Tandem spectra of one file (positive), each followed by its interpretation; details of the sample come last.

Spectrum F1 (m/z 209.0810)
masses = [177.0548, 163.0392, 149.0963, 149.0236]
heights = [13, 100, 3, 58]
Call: Composition C11H13O4+; not identified further. Class: Benzene and substituted derivatives. RT 8.0 min.
Assigned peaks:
149.0236 = C8H5O3+ (loss of C3H8O)
163.0392 = C9H7O3+ (loss of C2H6O)
177.0548 = C10H9O3+ (loss of CH4O)

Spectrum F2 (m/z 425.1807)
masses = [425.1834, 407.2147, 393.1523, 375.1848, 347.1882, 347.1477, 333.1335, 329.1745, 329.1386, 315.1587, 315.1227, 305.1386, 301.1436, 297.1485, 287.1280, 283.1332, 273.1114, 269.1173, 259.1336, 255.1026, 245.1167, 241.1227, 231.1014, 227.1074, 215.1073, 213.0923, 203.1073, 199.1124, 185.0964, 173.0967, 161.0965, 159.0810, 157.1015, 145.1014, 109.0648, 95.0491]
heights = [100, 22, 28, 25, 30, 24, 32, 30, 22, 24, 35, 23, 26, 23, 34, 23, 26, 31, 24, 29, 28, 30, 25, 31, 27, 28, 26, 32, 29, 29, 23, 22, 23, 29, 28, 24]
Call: Composition C21H29O9+; not identified further. RT 8.2 min.
Assigned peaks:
95.0491 = C6H7O+
109.0648 = C7H9O+
145.1014 = C11H13+
157.1015 = C12H13+
159.0810 = C11H11O+
161.0965 = C11H13O+
173.0967 = C12H13O+
185.0964 = C13H13O+
199.1124 = C14H15O+
203.1073 = C13H15O2+
215.1073 = C14H15O2+
227.1074 = C15H15O2+
231.1014 = C14H15O3+
241.1227 = C16H17O2+
245.1167 = C15H17O3+
259.1336 = C16H19O3+
273.1114 = C16H17O4+
283.1332 = C18H19O3+
287.1280 = C17H19O4+
297.1485 = C19H21O3+
301.1436 = C18H21O4+
305.1386 = C17H21O5+
315.1227 = C18H19O5+
315.1587 = C19H23O4+
329.1386 = C19H21O5+ (loss of C2H8O4)
329.1745 = C20H25O4+ (loss of CH4O5)
333.1335 = C18H21O6+ (loss of C3H8O3)
425.1834 = precursor

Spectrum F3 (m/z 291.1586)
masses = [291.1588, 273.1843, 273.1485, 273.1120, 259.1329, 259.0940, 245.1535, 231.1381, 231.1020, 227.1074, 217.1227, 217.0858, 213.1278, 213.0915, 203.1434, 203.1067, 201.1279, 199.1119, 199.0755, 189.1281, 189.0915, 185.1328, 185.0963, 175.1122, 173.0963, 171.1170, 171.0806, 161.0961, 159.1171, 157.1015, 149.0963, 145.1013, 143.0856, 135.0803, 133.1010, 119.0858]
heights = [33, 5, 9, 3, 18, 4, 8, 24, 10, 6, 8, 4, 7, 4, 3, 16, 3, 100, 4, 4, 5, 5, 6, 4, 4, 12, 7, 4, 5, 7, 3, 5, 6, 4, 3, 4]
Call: Composition C17H23O4+; not identified further. RT 8.3 min.
Assigned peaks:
143.0856 = C11H11+
145.1013 = C11H13+
157.1015 = C12H13+
159.1171 = C12H15+
171.0806 = C12H11O+
171.1170 = C13H15+
173.0963 = C12H13O+
185.0963 = C13H13O+
185.1328 = C14H17+
189.0915 = C12H13O2+
189.1281 = C13H17O+
199.1119 = C14H15O+ (loss of C3H8O3)
203.1067 = C13H15O2+ (loss of C4H8O2)
213.0915 = C14H13O2+ (loss of C3H10O2)
213.1278 = C15H17O+ (loss of C2H6O3)
217.0858 = C13H13O3+ (loss of C4H10O)
217.1227 = C14H17O2+ (loss of C3H6O2)
227.1074 = C15H15O2+ (loss of C2H8O2)
231.1020 = C14H15O3+ (loss of C3H8O)
231.1381 = C15H19O2+ (loss of C2H4O2)
245.1535 = C16H21O2+ (loss of CH2O2)
259.1329 = C16H19O3+ (loss of CH4O)
273.1485 = C17H21O3+ (loss of H2O)
291.1588 = precursor

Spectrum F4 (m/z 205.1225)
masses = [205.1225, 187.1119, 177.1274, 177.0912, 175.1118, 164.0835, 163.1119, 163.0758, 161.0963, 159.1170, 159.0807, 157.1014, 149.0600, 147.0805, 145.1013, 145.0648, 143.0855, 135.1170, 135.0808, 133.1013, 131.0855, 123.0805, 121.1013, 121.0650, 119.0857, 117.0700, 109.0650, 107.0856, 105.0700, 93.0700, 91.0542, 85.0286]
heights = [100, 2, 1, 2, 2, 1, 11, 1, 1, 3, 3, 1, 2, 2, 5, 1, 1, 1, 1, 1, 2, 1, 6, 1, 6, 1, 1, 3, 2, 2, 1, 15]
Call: Composition C13H17O2+; not identified further. RT 7.9 min.
Assigned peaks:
85.0286 = C4H5O2+
91.0542 = C7H7+
93.0700 = C7H9+
105.0700 = C8H9+
107.0856 = C8H11+ (loss of C5H6O2)
109.0650 = C7H9O+ (loss of C6H8O)
117.0700 = C9H9+ (loss of C4H8O2)
119.0857 = C9H11+ (loss of C4H6O2)
121.0650 = C8H9O+ (loss of C5H8O)
121.1013 = C9H13+ (loss of C4H4O2)
123.0805 = C8H11O+ (loss of C5H6O)
131.0855 = C10H11+ (loss of C3H6O2)
133.1013 = C10H13+ (loss of C3H4O2)
135.0808 = C9H11O+ (loss of C4H6O)
135.1170 = C10H15+ (loss of C3H2O2)
143.0855 = C11H11+ (loss of C2H6O2)
145.0648 = C10H9O+ (loss of C3H8O)
145.1013 = C11H13+ (loss of C2H4O2)
147.0805 = C10H11O+ (loss of C3H6O)
149.0600 = C9H9O2+ (loss of C4H8)
159.0807 = C11H11O+ (loss of C2H6O)
159.1170 = C12H15+ (loss of CH2O2)
161.0963 = C11H13O+ (loss of C2H4O)
163.0758 = C10H11O2+ (loss of C3H6)
163.1119 = C11H15O+ (loss of C2H2O)
175.1118 = C12H15O+ (loss of CH2O)
177.0912 = C11H13O2+ (loss of C2H4)
177.1274 = C12H17O+ (loss of CO)
187.1119 = C13H15O+ (loss of H2O)
205.1225 = precursor

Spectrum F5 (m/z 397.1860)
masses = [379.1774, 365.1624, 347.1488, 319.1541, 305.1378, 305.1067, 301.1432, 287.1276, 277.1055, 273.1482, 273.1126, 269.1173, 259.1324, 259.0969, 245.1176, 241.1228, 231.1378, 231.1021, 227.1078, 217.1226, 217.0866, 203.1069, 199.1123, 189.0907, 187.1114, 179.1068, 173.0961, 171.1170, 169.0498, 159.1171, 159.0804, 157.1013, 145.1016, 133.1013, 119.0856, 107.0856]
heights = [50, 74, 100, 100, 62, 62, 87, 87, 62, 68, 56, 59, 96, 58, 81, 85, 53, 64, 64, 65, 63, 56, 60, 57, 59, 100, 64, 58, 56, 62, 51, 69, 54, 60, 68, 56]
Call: Likely formula C20H28O8 ([M+H]+, ion C20H29O8+). RT 7.8 min.
Assigned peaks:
107.0856 = C8H11+
119.0856 = C9H11+
133.1013 = C10H13+
145.1016 = C11H13+
157.1013 = C12H13+
159.0804 = C11H11O+
159.1171 = C12H15+
169.0498 = C8H9O4+
171.1170 = C13H15+
173.0961 = C12H13O+
179.1068 = C11H15O2+
187.1114 = C13H15O+
189.0907 = C12H13O2+
199.1123 = C14H15O+
203.1069 = C13H15O2+
217.0866 = C13H13O3+
217.1226 = C14H17O2+
231.1021 = C14H15O3+
231.1378 = C15H19O2+
245.1176 = C15H17O3+
259.1324 = C16H19O3+
269.1173 = C17H17O3+
273.1482 = C17H21O3+
287.1276 = C17H19O4+
301.1432 = C18H21O4+ (loss of C2H8O4)
305.1378 = C17H21O5+ (loss of C3H8O3)
319.1541 = C18H23O5+ (loss of C2H6O3)
347.1488 = C19H23O6+ (loss of CH6O2)

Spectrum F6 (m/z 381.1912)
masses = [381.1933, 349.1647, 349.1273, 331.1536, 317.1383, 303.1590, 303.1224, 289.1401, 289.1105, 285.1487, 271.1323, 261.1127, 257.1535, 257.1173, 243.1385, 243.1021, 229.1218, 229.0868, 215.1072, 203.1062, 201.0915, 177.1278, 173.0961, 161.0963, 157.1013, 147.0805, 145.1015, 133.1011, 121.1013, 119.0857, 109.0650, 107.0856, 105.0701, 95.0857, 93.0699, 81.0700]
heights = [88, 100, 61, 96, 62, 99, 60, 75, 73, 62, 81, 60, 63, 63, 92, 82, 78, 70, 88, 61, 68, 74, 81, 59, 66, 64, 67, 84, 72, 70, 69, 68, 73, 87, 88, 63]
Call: Likely formula C20H28O7 ([M+H]+, ion C20H29O7+). RT 8.3 min.
Assigned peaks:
81.0700 = C6H9+
93.0699 = C7H9+
95.0857 = C7H11+
105.0701 = C8H9+
107.0856 = C8H11+
109.0650 = C7H9O+
119.0857 = C9H11+
121.1013 = C9H13+
133.1011 = C10H13+
145.1015 = C11H13+
147.0805 = C10H11O+
157.1013 = C12H13+
161.0963 = C11H13O+
173.0961 = C12H13O+
177.1278 = C12H17O+
201.0915 = C13H13O2+
203.1062 = C13H15O2+
215.1072 = C14H15O2+
229.1218 = C15H17O2+
243.1385 = C16H19O2+
257.1535 = C17H21O2+
261.1127 = C15H17O4+
271.1323 = C17H19O3+
285.1487 = C18H21O3+ (loss of C2H8O4)
303.1224 = C17H19O5+ (loss of C3H10O2)
303.1590 = C18H23O4+ (loss of C2H6O3)
317.1383 = C18H21O5+ (loss of C2H8O2)
331.1536 = C19H23O5+ (loss of CH6O2)
349.1647 = C19H25O6+ (loss of CH4O)
381.1933 = precursor

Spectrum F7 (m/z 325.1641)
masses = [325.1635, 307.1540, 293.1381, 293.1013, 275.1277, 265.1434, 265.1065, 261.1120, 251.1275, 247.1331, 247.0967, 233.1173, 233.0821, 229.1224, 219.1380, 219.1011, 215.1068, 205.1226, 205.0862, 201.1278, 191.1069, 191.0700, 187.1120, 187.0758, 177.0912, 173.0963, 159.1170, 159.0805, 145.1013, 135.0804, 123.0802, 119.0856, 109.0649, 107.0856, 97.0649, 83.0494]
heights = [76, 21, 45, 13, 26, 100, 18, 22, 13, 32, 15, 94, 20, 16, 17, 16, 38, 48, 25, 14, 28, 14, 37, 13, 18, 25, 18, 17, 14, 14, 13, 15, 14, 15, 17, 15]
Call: Likely formula C17H24O6 ([M+H]+, ion C17H25O6+). RT 7.9 min.
Assigned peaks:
83.0494 = C5H7O+
97.0649 = C6H9O+
107.0856 = C8H11+
109.0649 = C7H9O+
119.0856 = C9H11+
123.0802 = C8H11O+
135.0804 = C9H11O+
145.1013 = C11H13+
159.0805 = C11H11O+
159.1170 = C12H15+
173.0963 = C12H13O+
177.0912 = C11H13O2+
187.1120 = C13H15O+
191.0700 = C11H11O3+
191.1069 = C12H15O2+
201.1278 = C14H17O+
205.0862 = C12H13O3+
205.1226 = C13H17O2+
215.1068 = C14H15O2+
219.1011 = C13H15O3+
219.1380 = C14H19O2+
229.1224 = C15H17O2+ (loss of C2H8O4)
233.1173 = C14H17O3+ (loss of C3H8O3)
247.0967 = C14H15O4+ (loss of C3H10O2)
247.1331 = C15H19O3+ (loss of C2H6O3)
251.1275 = C14H19O4+ (loss of C3H6O2)
261.1120 = C15H17O4+ (loss of C2H8O2)
265.1065 = C14H17O5+ (loss of C3H8O)
265.1434 = C15H21O4+ (loss of C2H4O2)
275.1277 = C16H19O4+ (loss of CH6O2)
293.1381 = C16H21O5+ (loss of CH4O)
307.1540 = C17H23O5+ (loss of H2O)
325.1635 = precursor

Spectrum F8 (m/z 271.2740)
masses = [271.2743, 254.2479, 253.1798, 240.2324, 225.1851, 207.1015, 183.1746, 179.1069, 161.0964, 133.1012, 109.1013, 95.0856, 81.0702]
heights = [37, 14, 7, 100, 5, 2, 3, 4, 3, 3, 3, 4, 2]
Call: Likely formula C16H34N2O ([M+H]+, ion C16H35N2O+). RT 8.6 min.
Assigned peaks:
95.0856 = C7H11+
240.2324 = C15H30NO+ (loss of CH5N)
254.2479 = C16H32NO+ (loss of NH3)
271.2743 = precursor

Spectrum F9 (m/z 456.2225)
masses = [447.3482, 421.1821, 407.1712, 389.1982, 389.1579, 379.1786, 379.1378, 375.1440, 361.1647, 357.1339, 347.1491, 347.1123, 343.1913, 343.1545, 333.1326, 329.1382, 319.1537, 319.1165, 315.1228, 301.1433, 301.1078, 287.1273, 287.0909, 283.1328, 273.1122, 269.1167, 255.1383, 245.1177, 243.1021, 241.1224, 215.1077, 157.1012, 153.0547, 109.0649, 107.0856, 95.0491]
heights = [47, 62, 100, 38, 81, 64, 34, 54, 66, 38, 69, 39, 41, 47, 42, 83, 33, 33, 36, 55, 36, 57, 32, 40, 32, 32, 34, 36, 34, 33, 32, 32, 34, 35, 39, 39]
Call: Likely formula C22H30O9 ([M+NH4]+, ion C22H34NO9+). RT 8.1 min.
Assigned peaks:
95.0491 = C6H7O+
107.0856 = C8H11+
109.0649 = C7H9O+
153.0547 = C8H9O3+
157.1012 = C12H13+
215.1077 = C14H15O2+
241.1224 = C16H17O2+
243.1021 = C15H15O3+
245.1177 = C15H17O3+
319.1537 = C18H23O5+
329.1382 = C19H21O5+
343.1545 = C20H23O5+
343.1913 = C21H27O4+
347.1491 = C19H23O6+
357.1339 = C20H21O6+ (loss of C2H13NO3)
361.1647 = C20H25O6+ (loss of C2H9NO3)
375.1440 = C20H23O7+ (loss of C2H11NO2)
379.1378 = C19H23O8+ (loss of C3H11NO)
407.1712 = C21H27O8+ (loss of CH7NO)

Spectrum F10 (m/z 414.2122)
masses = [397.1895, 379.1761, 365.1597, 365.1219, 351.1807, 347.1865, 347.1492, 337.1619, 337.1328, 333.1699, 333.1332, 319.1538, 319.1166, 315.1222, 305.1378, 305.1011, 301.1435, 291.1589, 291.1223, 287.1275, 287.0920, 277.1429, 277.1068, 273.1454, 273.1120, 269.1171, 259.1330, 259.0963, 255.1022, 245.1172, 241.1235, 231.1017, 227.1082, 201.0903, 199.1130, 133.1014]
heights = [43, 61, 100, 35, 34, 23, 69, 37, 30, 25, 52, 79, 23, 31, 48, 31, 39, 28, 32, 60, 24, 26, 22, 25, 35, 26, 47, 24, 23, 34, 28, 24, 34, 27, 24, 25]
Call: Likely formula C20H28O8 ([M+NH4]+, ion C20H32NO8+). RT 8.0 min.
Assigned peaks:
133.1014 = C10H13+
201.0903 = C13H13O2+
269.1171 = C17H17O3+
277.1429 = C16H21O4+
287.1275 = C17H19O4+
291.1589 = C17H23O4+
301.1435 = C18H21O4+
305.1378 = C17H21O5+
315.1222 = C18H19O5+ (loss of C2H13NO3)
319.1538 = C18H23O5+ (loss of C2H9NO3)
333.1332 = C18H21O6+ (loss of C2H11NO2)
333.1699 = C19H25O5+ (loss of CH7NO3)
347.1492 = C19H23O6+ (loss of CH9NO2)
351.1807 = C19H27O6+ (loss of CH5NO2)
365.1597 = C19H25O7+ (loss of CH7NO)
379.1761 = C20H27O7+ (loss of H2O + NH3)

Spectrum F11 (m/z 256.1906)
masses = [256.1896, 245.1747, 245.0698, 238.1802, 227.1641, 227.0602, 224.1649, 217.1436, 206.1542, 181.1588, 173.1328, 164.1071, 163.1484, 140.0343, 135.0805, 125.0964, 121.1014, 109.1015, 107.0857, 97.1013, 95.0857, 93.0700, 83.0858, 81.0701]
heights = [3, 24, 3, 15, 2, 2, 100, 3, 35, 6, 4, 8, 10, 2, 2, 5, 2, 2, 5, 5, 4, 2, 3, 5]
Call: Composition C14H26NO3+; not identified further. RT 8.0 min.
Assigned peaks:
81.0701 = C6H9+
95.0857 = C7H11+
97.1013 = C7H13+
107.0857 = C8H11+
125.0964 = C8H13O+
163.1484 = C12H19+ (loss of C2H7NO3)
173.1328 = C13H17+ (loss of CH9NO3)
181.1588 = C12H21O+ (loss of C2H5NO2)
206.1542 = C13H20NO+ (loss of CH6O2)
224.1649 = C13H22NO2+ (loss of CH4O)
238.1802 = C14H24NO2+ (loss of H2O)
256.1896 = precursor

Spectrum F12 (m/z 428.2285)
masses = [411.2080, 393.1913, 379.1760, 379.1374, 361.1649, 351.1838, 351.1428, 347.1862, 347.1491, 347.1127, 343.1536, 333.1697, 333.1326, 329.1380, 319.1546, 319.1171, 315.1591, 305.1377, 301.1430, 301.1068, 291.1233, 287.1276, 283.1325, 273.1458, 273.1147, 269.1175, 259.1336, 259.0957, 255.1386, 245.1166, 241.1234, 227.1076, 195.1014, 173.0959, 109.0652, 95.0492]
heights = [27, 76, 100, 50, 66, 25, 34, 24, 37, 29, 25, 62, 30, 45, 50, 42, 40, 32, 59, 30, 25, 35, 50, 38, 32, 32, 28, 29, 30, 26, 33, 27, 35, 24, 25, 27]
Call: Likely formula C21H30O8 ([M+NH4]+, ion C21H34NO8+). RT 8.4 min.
Assigned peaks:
95.0492 = C6H7O+
109.0652 = C7H9O+
173.0959 = C12H13O+
195.1014 = C11H15O3+
227.1076 = C15H15O2+
283.1325 = C18H19O3+
301.1430 = C18H21O4+
315.1591 = C19H23O4+
319.1546 = C18H23O5+
329.1380 = C19H21O5+ (loss of C2H13NO3)
333.1326 = C18H21O6+ (loss of C3H13NO2)
333.1697 = C19H25O5+ (loss of C2H9NO3)
343.1536 = C20H23O5+ (loss of CH11NO3)
347.1491 = C19H23O6+ (loss of C2H11NO2)
347.1862 = C20H27O5+ (loss of CH7NO3)
361.1649 = C20H25O6+ (loss of CH9NO2)
379.1760 = C20H27O7+ (loss of CH7NO)
393.1913 = C21H29O7+ (loss of H2O + NH3)

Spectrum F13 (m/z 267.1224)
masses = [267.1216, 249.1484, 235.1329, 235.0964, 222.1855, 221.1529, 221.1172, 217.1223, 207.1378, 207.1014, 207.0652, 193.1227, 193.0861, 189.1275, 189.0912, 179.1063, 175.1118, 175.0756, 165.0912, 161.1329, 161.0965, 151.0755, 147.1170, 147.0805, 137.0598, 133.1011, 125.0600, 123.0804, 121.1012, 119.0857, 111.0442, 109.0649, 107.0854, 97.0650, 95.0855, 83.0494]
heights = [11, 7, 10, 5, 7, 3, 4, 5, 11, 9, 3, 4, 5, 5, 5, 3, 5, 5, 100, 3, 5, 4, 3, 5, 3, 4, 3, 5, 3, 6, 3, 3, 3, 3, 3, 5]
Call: Composition C14H19O5+; not identified further. RT 7.9 min.
Assigned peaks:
83.0494 = C5H7O+
119.0857 = C9H11+
123.0804 = C8H11O+
147.0805 = C10H11O+
161.0965 = C11H13O+
165.0912 = C10H13O2+
175.0756 = C11H11O2+ (loss of C3H8O3)
175.1118 = C12H15O+ (loss of C2H4O4)
189.0912 = C12H13O2+ (loss of C2H6O3)
189.1275 = C13H17O+ (loss of CH2O4)
193.0861 = C11H13O3+ (loss of C3H6O2)
193.1227 = C12H17O2+ (loss of C2H2O3)
207.1014 = C12H15O3+ (loss of C2H4O2)
235.0964 = C13H15O4+ (loss of CH4O)
267.1216 = precursor

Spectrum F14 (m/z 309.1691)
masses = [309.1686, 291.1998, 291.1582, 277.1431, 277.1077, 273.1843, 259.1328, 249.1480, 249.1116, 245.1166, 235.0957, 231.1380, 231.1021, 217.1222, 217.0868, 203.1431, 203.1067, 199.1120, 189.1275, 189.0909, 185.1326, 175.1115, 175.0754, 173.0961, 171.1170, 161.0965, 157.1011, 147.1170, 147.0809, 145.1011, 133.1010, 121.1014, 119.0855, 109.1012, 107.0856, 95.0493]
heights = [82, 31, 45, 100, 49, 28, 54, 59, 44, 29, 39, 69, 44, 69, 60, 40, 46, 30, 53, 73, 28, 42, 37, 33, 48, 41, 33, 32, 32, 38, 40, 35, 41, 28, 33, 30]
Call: Composition C17H25O5+; not identified further. RT 8.5 min.
Assigned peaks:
95.0493 = C6H7O+
107.0856 = C8H11+
109.1012 = C8H13+
119.0855 = C9H11+
121.1014 = C9H13+
133.1010 = C10H13+
145.1011 = C11H13+
147.0809 = C10H11O+
147.1170 = C11H15+
157.1011 = C12H13+
161.0965 = C11H13O+
171.1170 = C13H15+
173.0961 = C12H13O+
175.0754 = C11H11O2+
175.1115 = C12H15O+
185.1326 = C14H17+
189.0909 = C12H13O2+
189.1275 = C13H17O+
199.1120 = C14H15O+
203.1067 = C13H15O2+
203.1431 = C14H19O+
217.1222 = C14H17O2+ (loss of C3H8O3)
231.1021 = C14H15O3+ (loss of C3H10O2)
231.1380 = C15H19O2+ (loss of C2H6O3)
235.0957 = C13H15O4+ (loss of C4H10O)
245.1166 = C15H17O3+ (loss of C2H8O2)
249.1116 = C14H17O4+ (loss of C3H8O)
249.1480 = C15H21O3+ (loss of C2H4O2)
259.1328 = C16H19O3+ (loss of CH6O2)
277.1431 = C16H21O4+ (loss of CH4O)
309.1686 = precursor

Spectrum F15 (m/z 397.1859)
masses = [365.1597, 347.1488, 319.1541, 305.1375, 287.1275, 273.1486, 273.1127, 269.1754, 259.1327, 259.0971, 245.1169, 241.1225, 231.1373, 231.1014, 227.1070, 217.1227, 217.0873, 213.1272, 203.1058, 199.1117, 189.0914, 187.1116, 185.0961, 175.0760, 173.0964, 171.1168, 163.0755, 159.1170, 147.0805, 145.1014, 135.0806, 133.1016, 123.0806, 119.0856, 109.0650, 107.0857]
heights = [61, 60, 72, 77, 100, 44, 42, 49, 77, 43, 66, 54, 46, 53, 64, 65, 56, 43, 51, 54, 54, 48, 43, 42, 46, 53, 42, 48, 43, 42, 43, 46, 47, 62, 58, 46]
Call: Likely formula C20H28O8 ([M+H]+, ion C20H29O8+). RT 8.3 min.
Assigned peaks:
107.0857 = C8H11+
109.0650 = C7H9O+
119.0856 = C9H11+
123.0806 = C8H11O+
133.1016 = C10H13+
135.0806 = C9H11O+
145.1014 = C11H13+
147.0805 = C10H11O+
159.1170 = C12H15+
163.0755 = C10H11O2+
171.1168 = C13H15+
173.0964 = C12H13O+
175.0760 = C11H11O2+
185.0961 = C13H13O+
187.1116 = C13H15O+
189.0914 = C12H13O2+
199.1117 = C14H15O+
213.1272 = C15H17O+
217.1227 = C14H17O2+
231.1014 = C14H15O3+
231.1373 = C15H19O2+
245.1169 = C15H17O3+
259.1327 = C16H19O3+
269.1754 = C15H25O4+
273.1486 = C17H21O3+
287.1275 = C17H19O4+
319.1541 = C18H23O5+ (loss of C2H6O3)
347.1488 = C19H23O6+ (loss of CH6O2)
365.1597 = C19H25O7+ (loss of CH4O)

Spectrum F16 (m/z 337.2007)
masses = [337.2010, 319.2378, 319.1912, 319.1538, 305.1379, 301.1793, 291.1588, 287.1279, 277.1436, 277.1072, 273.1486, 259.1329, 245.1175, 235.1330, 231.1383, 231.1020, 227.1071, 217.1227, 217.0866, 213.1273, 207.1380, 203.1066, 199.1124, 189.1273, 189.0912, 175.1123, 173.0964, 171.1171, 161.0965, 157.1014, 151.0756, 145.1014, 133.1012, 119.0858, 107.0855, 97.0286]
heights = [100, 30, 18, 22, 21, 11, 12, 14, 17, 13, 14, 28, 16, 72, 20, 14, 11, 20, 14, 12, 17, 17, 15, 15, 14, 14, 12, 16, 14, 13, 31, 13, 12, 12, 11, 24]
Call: Composition C19H29O5+; not identified further. RT 8.0 min.
Assigned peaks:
97.0286 = C5H5O2+
107.0855 = C8H11+
119.0858 = C9H11+
133.1012 = C10H13+
145.1014 = C11H13+
151.0756 = C9H11O2+
157.1014 = C12H13+
161.0965 = C11H13O+
171.1171 = C13H15+
173.0964 = C12H13O+
175.1123 = C12H15O+
189.0912 = C12H13O2+
189.1273 = C13H17O+
203.1066 = C13H15O2+
207.1380 = C13H19O2+
217.1227 = C14H17O2+
231.1383 = C15H19O2+
235.1330 = C14H19O3+
259.1329 = C16H19O3+ (loss of C3H10O2)
273.1486 = C17H21O3+ (loss of C2H8O2)
277.1436 = C16H21O4+ (loss of C3H8O)
291.1588 = C17H23O4+ (loss of C2H6O)
301.1793 = C19H25O3+ (loss of 2 H2O)
319.1912 = C19H27O4+ (loss of H2O)
337.2010 = precursor

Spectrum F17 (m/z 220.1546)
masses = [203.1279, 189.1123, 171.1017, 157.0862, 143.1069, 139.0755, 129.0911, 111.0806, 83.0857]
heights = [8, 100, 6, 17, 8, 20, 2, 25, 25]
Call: Likely formula C10H18O4 ([M+NH4]+, ion C10H22NO4+). RT 8.3 min.
Assigned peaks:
83.0857 = C6H11+
111.0806 = C7H11O+
139.0755 = C8H11O2+ (loss of C2H11NO2)
143.1069 = C8H15O2+ (loss of C2H7NO2)
157.0862 = C8H13O3+ (loss of C2H9NO)
171.1017 = C9H15O3+ (loss of CH7NO)
189.1123 = C9H17O4+ (loss of CH5N)
203.1279 = C10H19O4+ (loss of NH3)
Chance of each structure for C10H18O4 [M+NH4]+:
Dimethyl suberate, COC(=O)CCCCCCC(=O)OC (43%)
COC(=O)CCCCCCCC(=O)O (4%)
Sebacic acid, O=C(O)CCCCCCCCC(=O)O (3%)
none of these (50%)

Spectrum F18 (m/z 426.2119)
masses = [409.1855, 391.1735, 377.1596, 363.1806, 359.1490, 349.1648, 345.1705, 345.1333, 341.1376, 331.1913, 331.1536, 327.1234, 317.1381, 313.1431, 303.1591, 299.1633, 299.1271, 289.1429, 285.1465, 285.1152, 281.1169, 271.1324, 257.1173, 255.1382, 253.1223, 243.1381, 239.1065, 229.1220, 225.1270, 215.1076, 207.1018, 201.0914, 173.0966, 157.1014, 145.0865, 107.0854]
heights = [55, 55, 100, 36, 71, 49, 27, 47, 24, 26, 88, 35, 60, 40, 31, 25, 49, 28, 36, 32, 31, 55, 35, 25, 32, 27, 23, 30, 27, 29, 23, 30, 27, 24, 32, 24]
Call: Likely formula C21H28O8 ([M+NH4]+, ion C21H32NO8+). RT 8.3 min.
Assigned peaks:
107.0854 = C8H11+
145.0865 = C7H13O3+
157.1014 = C12H13+
173.0966 = C12H13O+
201.0914 = C13H13O2+
207.1018 = C12H15O3+
215.1076 = C14H15O2+
225.1270 = C16H17O+
229.1220 = C15H17O2+
243.1381 = C16H19O2+
281.1169 = C18H17O3+
289.1429 = C17H21O4+
299.1271 = C18H19O4+
303.1591 = C18H23O4+
313.1431 = C19H21O4+
317.1381 = C18H21O5+
327.1234 = C19H19O5+ (loss of C2H13NO3)
331.1536 = C19H23O5+ (loss of C2H9NO3)
331.1913 = C20H27O4+ (loss of CH5NO4)
341.1376 = C20H21O5+ (loss of CH11NO3)
345.1333 = C19H21O6+ (loss of C2H11NO2)
345.1705 = C20H25O5+ (loss of CH7NO3)
349.1648 = C19H25O6+ (loss of C2H7NO2)
359.1490 = C20H23O6+ (loss of CH9NO2)
363.1806 = C20H27O6+ (loss of CH5NO2)
377.1596 = C20H25O7+ (loss of CH7NO)
409.1855 = C21H29O8+ (loss of NH3)

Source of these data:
Source given for the study: environmental samples
Instrument: Q-Exactive
Preparation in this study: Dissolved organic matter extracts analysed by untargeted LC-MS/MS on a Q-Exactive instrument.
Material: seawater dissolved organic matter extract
Method: Q-Exactive LC-MS/MS
Title: DOM Scripps Pier - 02162016
Repository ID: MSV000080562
